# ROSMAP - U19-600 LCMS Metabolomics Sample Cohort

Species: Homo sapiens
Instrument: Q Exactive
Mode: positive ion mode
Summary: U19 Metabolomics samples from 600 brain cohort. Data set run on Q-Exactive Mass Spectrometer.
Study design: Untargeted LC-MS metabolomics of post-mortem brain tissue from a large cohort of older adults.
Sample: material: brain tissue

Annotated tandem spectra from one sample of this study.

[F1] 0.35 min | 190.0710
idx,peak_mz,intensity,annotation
1,76.0400,6,C2H6NO2+ (loss of C5H6O3)
2,84.0450,27,C4H6NO+ (loss of C3H6O4)
3,88.0221,44,
4,102.0554,15,C4H8NO2+ (loss of C3H4O3)
5,128.9509,14,
6,130.0500,100,C5H8NO3+ (loss of C2H4O2)
7,131.0533,5,
8,144.1019,6,
9,146.9614,5,
10,148.0605,18,C5H10NO4+ (loss of C2H2O)
Ion C7H12NO5+, likely [M+H]+ of C7H11NO5; structure open. (p = 0.97).
Structure candidates for C7H11NO5 [M+H]+, most likely first: N-acetyl-dl-glutamic acid, CC(=O)NC(CCC(=O)O)C(=O)O (0.37) | something else (0.63)

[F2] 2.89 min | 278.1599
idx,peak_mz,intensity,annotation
1,125.0961,12,C8H13O+ (loss of C4H11NO5)
2,149.0232,11,C8H5O3+ (loss of C4H19NO3)
3,153.0910,18,C9H13O2+ (loss of C3H11NO4)
4,171.1017,11,C9H15O3+ (loss of C3H9NO3)
5,179.1068,11,C11H15O2+ (loss of CH9NO4)
6,197.1173,100,C11H17O3+ (loss of CH7NO3)
7,215.1278,70,C11H19O4+ (loss of CH5NO2)
8,216.1310,10,
9,219.0568,21,
10,225.1119,21,C12H17O4+ (loss of 2 H2O + NH3)
Ion C12H24NO6+, likely [M+NH4]+ of C12H20O6; structure open. (p = 0.94).
Structure candidates for C12H20O6 [M+NH4]+, most likely first: O=C(O)CCCCCCCC(=O)CC(O)C(=O)O (in silico) (0.14) | 8-[(2S,4S)-2,4-dihydroxy-3-oxooxolan-2-yl]octanoic acid, O=C(O)CCCCCCCC1(O)OCC(O)C1=O (0.09) | something else (0.77)

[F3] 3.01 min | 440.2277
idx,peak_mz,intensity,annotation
1,110.0598,5,
2,128.1070,5,
3,137.0598,5,C8H9O2+
4,161.0597,6,C10H9O2+
5,163.0754,13,C10H11O2+
6,167.0703,100,C9H11O3+
7,179.0698,7,C10H11O3+
8,181.0860,10,C10H13O3+
9,193.0859,14,C11H13O3+
10,233.1178,5,C14H17O3+
Ion C22H34NO8+, likely [M+NH4]+ of C22H30O8; structure open. (p = 0.97).
Structure candidates for C22H30O8 [M+NH4]+, most likely first: 5,5'-Dimethoxysecoisolariciresinol, COc1cc(CC(CO)C(CO)Cc2cc(OC)c(O)c(OC)c2)cc(OC)c1O (0.34) | COc1cc(CC(O)C(O)CC(O)CCc2cc(OC)c(O)c(OC)c2)ccc1O (0.05) | something else (0.61)

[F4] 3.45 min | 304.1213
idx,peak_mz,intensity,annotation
1,90.9772,12,
2,100.0219,7,C4H6NS+
3,132.0115,24,C4H6NO2S+ (loss of C9H16O3)
4,144.0114,8,C5H6NO2S+ (loss of C8H16O3)
5,148.0604,8,C5H10NO4+ (loss of C8H12OS)
6,160.0428,9,C6H10NO2S+ (loss of C7H12O3)
7,162.0220,18,C5H8NO3S+ (loss of C8H14O2)
8,190.0169,100,C6H8NO4S+ (loss of C7H14O)
9,191.0206,7,
10,258.1160,9,C12H20NO3S+ (loss of CH2O2)
Ion C13H22NO5S+, likely [M+H]+ of C13H21NO5S; structure open. (p = 0.75).
Structure candidates for C13H21NO5S [M+H]+, most likely first: CCCCCC(=O)CC(C(=O)O)N1CSCC1C(=O)O (in silico) (0.12) | something else (0.88)

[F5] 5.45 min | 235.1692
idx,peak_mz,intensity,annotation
1,57.0707,17,C4H9+ (loss of C11H14O2)
2,71.9289,3,
3,80.9484,3,
4,91.8867,11,
5,91.8895,7,
6,131.9509,5,
7,172.9776,8,
8,179.1065,26,C11H15O2+ (loss of C4H8)
9,210.8357,4,
10,235.1692,100,C15H23O2+ (precursor)
Ion C15H23O2+, likely [M+H]+ of C15H22O2; structure open. (p = 0.97).
Structure candidates for C15H22O2 [M+H]+, most likely first: 3,5-Ditert-butyl-4-hydroxybenzaldehyde, CC(C)(C)c1cc(C=O)cc(C(C)(C)C)c1O (0.31) | 3,5-Di-tert-butylsalicylaldehyde, CC(C)(C)c1cc(C=O)c(O)c(C(C)(C)C)c1 (0.11) | something else (0.58)
